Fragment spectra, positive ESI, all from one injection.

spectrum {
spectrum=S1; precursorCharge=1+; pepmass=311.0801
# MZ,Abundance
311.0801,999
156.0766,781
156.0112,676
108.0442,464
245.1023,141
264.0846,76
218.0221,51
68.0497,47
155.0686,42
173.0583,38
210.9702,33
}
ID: [M+H]+, C12H14N4O4S, N(c1cc(OC)nc(OC)n1)S(=O)(=O)c1ccc(N)cc1, Sulfadimethoxine [level 2]. Class: Benzenoids > Benzene and substituted derivatives. Elutes at 228 s.
Annotated peaks: 311.0801 = C12H15N4O4S+ (precursor); 245.1023 = C12H13N4O2+ loss of H2O2S; 218.0221 = C6H8N3O4S+ (piece *S(=O)(=O)Nc1cc(OC)nc(OC)n1); 156.0766 = C6H10N3O2+ (piece *Nc1cc(OC)nc(OC)n1); 156.0112 = C6H6NO2S+ (piece *S(=O)(=O)c1ccc(N)cc1); 108.0442 = C6H6NO+

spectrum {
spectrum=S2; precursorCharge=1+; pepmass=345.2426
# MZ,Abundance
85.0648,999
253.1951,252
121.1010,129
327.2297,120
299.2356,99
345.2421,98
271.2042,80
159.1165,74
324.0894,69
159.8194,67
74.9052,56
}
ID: Composition C22H33O3+; not identified further. Elutes at 237 s.
Annotated peaks: 345.2421 = C22H33O3+ (precursor); 253.1951 = C19H25+ loss of C3H8O3; 159.1165 = C12H15+ loss of C10H18O3; 121.1010 = C9H13+; 85.0648 = C5H9O+

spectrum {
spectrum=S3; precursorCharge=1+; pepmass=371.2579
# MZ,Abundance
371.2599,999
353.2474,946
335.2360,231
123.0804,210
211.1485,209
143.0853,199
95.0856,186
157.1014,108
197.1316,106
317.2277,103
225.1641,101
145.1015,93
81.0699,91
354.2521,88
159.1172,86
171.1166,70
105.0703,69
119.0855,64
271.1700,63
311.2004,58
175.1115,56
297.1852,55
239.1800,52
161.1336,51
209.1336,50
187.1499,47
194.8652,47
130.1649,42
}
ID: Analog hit: 12-Ketolithocholic acid | CC(CCC(=O)O)C1CCC2C3CCC4CC(O)CCC4(C)C3CC(=O)C12C | [M+H-H2O]+ | delta -2.0157 | -H2. That gives C24H35O3+. The formula is firmer than the structure. Elutes at 218 s.
Annotated peaks: 371.2599 = C24H35O3+ (precursor); 353.2474 = C24H33O2+ loss of H2O; 335.2360 = C24H31O+ loss of 2 H2O; 271.1700 = C18H23O2+ loss of C6H12O; 239.1800 = C18H23+ loss of C6H12O3; 225.1641 = C17H21+ loss of C7H14O3; 211.1485 = C16H19+ loss of C8H16O3; 197.1316 = C15H17+ loss of C9H18O3; 171.1166 = C13H15+; 159.1172 = C12H15+; 157.1014 = C12H13+; 145.1015 = C11H13+; 143.0853 = C11H11+; 123.0804 = C8H11O+; 119.0855 = C9H11+; 105.0703 = C8H9+; 95.0856 = C7H11+; 81.0699 = C6H9+

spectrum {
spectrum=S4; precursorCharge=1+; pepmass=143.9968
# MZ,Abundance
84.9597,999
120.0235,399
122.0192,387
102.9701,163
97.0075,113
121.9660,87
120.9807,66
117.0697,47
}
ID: No annotation. Elutes at 94 s.

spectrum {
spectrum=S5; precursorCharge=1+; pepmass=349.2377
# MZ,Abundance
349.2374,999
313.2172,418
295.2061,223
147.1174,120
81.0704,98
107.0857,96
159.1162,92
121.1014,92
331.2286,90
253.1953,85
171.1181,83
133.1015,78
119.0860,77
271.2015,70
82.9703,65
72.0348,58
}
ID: Ion C21H33O4+, likely [M+H]+ of C21H32O4; structure open. Likely class: Steroids and steroid derivatives. Elutes at 208 s.
Annotated peaks: 349.2374 = C21H33O4+ (precursor); 313.2172 = C21H29O2+ loss of 2 H2O; 295.2061 = C21H27O+ loss of 3 H2O; 253.1953 = C19H25+ loss of C2H8O4; 159.1162 = C12H15+ loss of C9H18O4; 147.1174 = C11H15+; 133.1015 = C10H13+; 121.1014 = C9H13+; 119.0860 = C9H11+; 107.0857 = C8H11+; 81.0704 = C6H9+
Structure candidates for C21H32O4 [M+H]+, most likely first: Alfadolone, CC12CC(=O)C3C(CCC4CC(O)CCC43C)C1CCC2C(=O)CO 0.44; CC(=O)C1(O)CCC2C3CCC4CC(O)CCC4(C)C3C(=O)CC21C 0.21; CC(=O)C1CCC2C3CCC4CC(O)C(O)CC4(C)C3C(=O)CC12C 0.07; 3b,15b,17a-Trihydroxy-pregnenone, CC(=O)C1(O)CC(O)C2C3CC=C4CC(O)CCC4(C)C3CCC21C 0.04; CC12CCC(O)CC1CCC1C2CCC2(C)C1CC1OC12C(=O)CO 0.04; not listed 0.20

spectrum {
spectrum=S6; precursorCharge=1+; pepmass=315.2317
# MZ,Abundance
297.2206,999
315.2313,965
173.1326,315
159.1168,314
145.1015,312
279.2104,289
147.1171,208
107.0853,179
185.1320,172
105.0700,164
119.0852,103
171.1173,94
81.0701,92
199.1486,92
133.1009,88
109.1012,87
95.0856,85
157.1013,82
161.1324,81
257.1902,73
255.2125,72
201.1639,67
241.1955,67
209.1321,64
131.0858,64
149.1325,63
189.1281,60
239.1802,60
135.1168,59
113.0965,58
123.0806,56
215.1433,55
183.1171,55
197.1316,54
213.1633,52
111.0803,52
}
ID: Composition C21H31O2+; not identified further. Likely class: Steroids and steroid derivatives. Elutes at 240 s.
Annotated peaks: 315.2313 = C21H31O2+ (precursor); 297.2206 = C21H29O+ loss of H2O; 279.2104 = C21H27+ loss of 2 H2O; 257.1902 = C18H25O+ loss of C3H6O; 241.1955 = C18H25+ loss of C3H6O2; 239.1802 = C18H23+ loss of C3H8O2; 215.1433 = C15H19O+ loss of C6H12O; 213.1633 = C16H21+ loss of C5H10O2; 201.1639 = C15H21+ loss of C6H10O2; 199.1486 = C15H19+ loss of C6H12O2; 197.1316 = C15H17+ loss of C6H14O2; 189.1281 = C13H17O+ loss of C8H14O; 185.1320 = C14H17+ loss of C7H14O2; 183.1171 = C14H15+ loss of C7H16O2; 173.1326 = C13H17+ loss of C8H14O2; 171.1173 = C13H15+ loss of C8H16O2; 161.1324 = C12H17+ loss of C9H14O2; 159.1168 = C12H15+ loss of C9H16O2; 157.1013 = C12H13+ loss of C9H18O2; 149.1325 = C11H17+ loss of C10H14O2; 147.1171 = C11H15+ loss of C10H16O2; 145.1015 = C11H13+ loss of C10H18O2; 135.1168 = C10H15+ loss of C11H16O2; 133.1009 = C10H13+ loss of C11H18O2; 131.0858 = C10H11+ loss of C11H20O2; 123.0806 = C8H11O+ loss of C13H20O; 119.0852 = C9H11+ loss of C12H20O2; 113.0965 = C7H13O+; 111.0803 = C7H11O+; 109.1012 = C8H13+; 107.0853 = C8H11+; 105.0700 = C8H9+; 95.0856 = C7H11+; 81.0701 = C6H9+
Structure candidates for C21H30O2 [M+H]+, most likely first: CC(=O)C1CCC2=C3CC=C4CC(O)CCC4(C)C3CCC21C 0.24; not listed 0.76

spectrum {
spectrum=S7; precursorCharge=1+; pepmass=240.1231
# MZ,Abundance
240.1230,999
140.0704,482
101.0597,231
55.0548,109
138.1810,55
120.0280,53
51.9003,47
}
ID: Composition C12H18NO4+; not identified further. Elutes at 73 s.
Annotated peaks: 240.1230 = C12H18NO4+ (precursor); 140.0704 = C7H10NO2+ loss of C5H8O2; 101.0597 = C5H9O2+ loss of C7H9NO2; 55.0548 = C4H7+ loss of C8H11NO4
Structure candidates for C12H17NO4 [M+H]+, most likely first: CCc1c(O)c(=O)ccn1CCCCC(=O)O (in silico) 0.17; not listed 0.83

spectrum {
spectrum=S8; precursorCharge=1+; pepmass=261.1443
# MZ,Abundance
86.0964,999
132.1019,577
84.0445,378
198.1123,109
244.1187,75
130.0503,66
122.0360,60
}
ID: gamma-Glutamylleucine, C11H20N2O5, [M+H]+, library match (level 2). SMILES CC(C)CC(NC(=O)CCC(N)C(=O)O)C(=O)O Stereochemistry is not determined. Compound class: Carboxylic acids and derivatives. Elutes at 52 s.
Annotated peaks: 244.1187 = C11H18NO5+ loss of NH3; 198.1123 = C10H16NO3+ loss of CH5NO2; 132.1019 = C6H14NO2+ loss of C5H7NO3; 130.0503 = C5H8NO3+ loss of C6H13NO2; 86.0964 = C5H12N+ loss of C6H9NO5; 84.0445 = C4H6NO+ loss of C7H15NO4

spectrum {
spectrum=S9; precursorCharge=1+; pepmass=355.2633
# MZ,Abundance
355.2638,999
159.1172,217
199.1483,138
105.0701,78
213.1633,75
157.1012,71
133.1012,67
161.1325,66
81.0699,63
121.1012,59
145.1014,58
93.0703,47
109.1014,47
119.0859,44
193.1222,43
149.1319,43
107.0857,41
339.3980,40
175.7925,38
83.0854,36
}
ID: Composition C24H35O2+; not identified further. Likely class: Steroids and steroid derivatives. Elutes at 258 s.
Annotated peaks: 355.2638 = C24H35O2+ (precursor); 213.1633 = C16H21+ loss of C8H14O2; 199.1483 = C15H19+ loss of C9H16O2; 193.1222 = C12H17O2+ loss of C12H18; 161.1325 = C12H17+ loss of C12H18O2; 159.1172 = C12H15+ loss of C12H20O2; 157.1012 = C12H13+ loss of C12H22O2; 149.1319 = C11H17+; 145.1014 = C11H13+; 133.1012 = C10H13+; 121.1012 = C9H13+; 119.0859 = C9H11+; 109.1014 = C8H13+; 107.0857 = C8H11+; 105.0701 = C8H9+; 93.0703 = C7H9+; 83.0854 = C6H11+; 81.0699 = C6H9+

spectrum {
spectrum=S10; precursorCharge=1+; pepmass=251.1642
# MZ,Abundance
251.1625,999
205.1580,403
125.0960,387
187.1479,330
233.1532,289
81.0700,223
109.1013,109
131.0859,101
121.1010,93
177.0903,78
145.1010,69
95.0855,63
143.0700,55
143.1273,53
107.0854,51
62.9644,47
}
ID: Not annotated. Elutes at 209 s.

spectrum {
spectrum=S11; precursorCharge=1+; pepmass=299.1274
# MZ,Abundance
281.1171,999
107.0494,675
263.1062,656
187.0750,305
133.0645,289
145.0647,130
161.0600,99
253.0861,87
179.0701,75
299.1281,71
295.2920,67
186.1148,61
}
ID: Enterolactone, C18H18O4, [M+H]+, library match (level 2). SMILES O=C1OCC(Cc2cccc(O)c2)C1Cc1cccc(O)c1. (Furanoid lignans). Elutes at 196 s.
Annotated peaks: 299.1281 = C18H19O4+ (precursor); 281.1171 = C18H17O3+ loss of H2O; 263.1062 = C18H15O2+ loss of 2 H2O; 187.0750 = C12H11O2+ loss of C6H8O2; 179.0701 = C10H11O3+ loss of C8H8O; 161.0600 = C10H9O2+ loss of C8H10O2; 145.0647 = C10H9O+ loss of C8H10O3; 133.0645 = C9H9O+ loss of C9H10O3; 107.0494 = C7H7O+ (piece *Cc1cccc(O)c1)

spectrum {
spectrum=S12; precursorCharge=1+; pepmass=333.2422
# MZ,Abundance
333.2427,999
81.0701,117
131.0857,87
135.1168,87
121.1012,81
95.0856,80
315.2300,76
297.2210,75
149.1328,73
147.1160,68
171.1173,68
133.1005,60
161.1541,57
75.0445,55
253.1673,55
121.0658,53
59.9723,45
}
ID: Composition C21H33O3+; not identified further. Elutes at 252 s.
Annotated peaks: 333.2427 = C21H33O3+ (precursor); 297.2210 = C21H29O+ loss of 2 H2O; 171.1173 = C13H15+ loss of C8H18O3; 161.1541 = C9H21O2+ loss of C12H12O; 149.1328 = C11H17+ loss of C10H16O3; 147.1160 = C11H15+ loss of C10H18O3; 135.1168 = C10H15+ loss of C11H18O3; 133.1005 = C10H13+; 131.0857 = C10H11+; 121.1012 = C9H13+; 95.0856 = C7H11+; 81.0701 = C6H9+; 75.0445 = C3H7O2+

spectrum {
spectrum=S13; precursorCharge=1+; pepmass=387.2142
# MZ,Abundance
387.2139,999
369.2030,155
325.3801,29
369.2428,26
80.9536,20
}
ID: Composition C21H32NaO5+; not identified further. Elutes at 265 s.
Annotated peaks: 387.2139 = C21H32NaO5+ (precursor); 369.2030 = C21H30NaO4+ loss of H2O

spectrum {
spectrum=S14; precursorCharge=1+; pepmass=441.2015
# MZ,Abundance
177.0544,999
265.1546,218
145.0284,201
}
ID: Level 3: C24H28N2O6 | [M+H]+ | Diferuloyl putrescine or isomer | C(CCCNC(=O)C=Cc1ccc(O)c(OC)c1)NC(=O)C=Cc1ccc(O)c(OC)c1. Compound class: Benzenoids / Phenols. Elutes at 232 s.
Annotated peaks: 265.1546 = C14H21N2O3+ loss of C10H8O3; 177.0544 = C10H9O3+; 145.0284 = C9H5O2+

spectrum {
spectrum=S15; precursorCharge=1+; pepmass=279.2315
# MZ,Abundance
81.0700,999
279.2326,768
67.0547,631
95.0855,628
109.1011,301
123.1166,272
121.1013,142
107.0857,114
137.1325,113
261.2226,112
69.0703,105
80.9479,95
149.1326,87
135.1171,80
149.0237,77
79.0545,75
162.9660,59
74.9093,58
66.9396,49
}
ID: Composition C18H31O2+; not identified further. Likely class: Fatty Acyls. Elutes at 279 s.
Annotated peaks: 279.2326 = C18H31O2+ (precursor); 149.1326 = C11H17+ loss of C7H14O2; 137.1325 = C10H17+ loss of C8H14O2; 135.1171 = C10H15+ loss of C8H16O2; 123.1166 = C9H15+ loss of C9H16O2; 121.1013 = C9H13+ loss of C9H18O2; 109.1011 = C8H13+ loss of C10H18O2; 107.0857 = C8H11+ loss of C10H20O2; 95.0855 = C7H11+ loss of C11H20O2; 81.0700 = C6H9+ loss of C12H22O2; 79.0545 = C6H7+; 69.0703 = C5H9+; 67.0547 = C5H7+

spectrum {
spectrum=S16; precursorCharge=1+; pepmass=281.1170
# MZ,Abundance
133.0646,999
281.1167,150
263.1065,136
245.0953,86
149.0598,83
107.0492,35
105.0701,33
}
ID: Composition C18H17O3+; not identified further. Likely class: Furanoid lignans. Elutes at 214 s.
Annotated peaks: 281.1167 = C18H17O3+ (precursor); 263.1065 = C18H15O2+ loss of H2O; 245.0953 = C18H13O+ loss of 2 H2O; 149.0598 = C9H9O2+ loss of C9H8O; 133.0646 = C9H9O+ loss of C9H8O2

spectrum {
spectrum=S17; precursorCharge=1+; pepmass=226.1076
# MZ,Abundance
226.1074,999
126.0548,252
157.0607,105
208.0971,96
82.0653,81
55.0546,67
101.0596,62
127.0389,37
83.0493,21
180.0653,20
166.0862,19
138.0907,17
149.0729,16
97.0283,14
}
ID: Composition C11H16NO4+; not identified further. Elutes at 35 s.
Annotated peaks: 226.1074 = C11H16NO4+ (precursor); 208.0971 = C11H14NO3+ loss of H2O; 180.0653 = C9H10NO3+ loss of C2H6O; 166.0862 = C9H12NO2+ loss of C2H4O2; 138.0907 = C8H12NO+ loss of C3H4O3; 127.0389 = C6H7O3+ loss of C5H9NO; 126.0548 = C6H8NO2+ loss of C5H8O2; 101.0596 = C5H9O2+ loss of C6H7NO2; 97.0283 = C5H5O2+ loss of C6H11NO2; 83.0493 = C5H7O+ loss of C6H9NO3; 82.0653 = C5H8N+ loss of C6H8O4; 55.0546 = C4H7+ loss of C7H9NO4

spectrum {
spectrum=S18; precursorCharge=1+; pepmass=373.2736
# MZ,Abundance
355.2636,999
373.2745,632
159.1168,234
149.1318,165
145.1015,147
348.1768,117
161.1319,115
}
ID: Composition C24H37O3+; not identified further. Likely class: Steroids and steroid derivatives. Elutes at 248 s.
Annotated peaks: 373.2745 = C24H37O3+ (precursor); 355.2636 = C24H35O2+ loss of H2O; 161.1319 = C12H17+; 159.1168 = C12H15+; 149.1318 = C11H17+; 145.1015 = C11H13+

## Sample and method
Species: Rattus norvegicus
Instrument: Q Exactive
Preparation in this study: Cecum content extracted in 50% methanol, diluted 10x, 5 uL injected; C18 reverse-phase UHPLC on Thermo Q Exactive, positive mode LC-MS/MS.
Extract: 50% MeOH
Method: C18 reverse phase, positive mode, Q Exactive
Setting: site MI
Material: cecum
Project: CMI - SEED - Cecum Metabolomics
Tags: rat, cecum, SEED, CMI
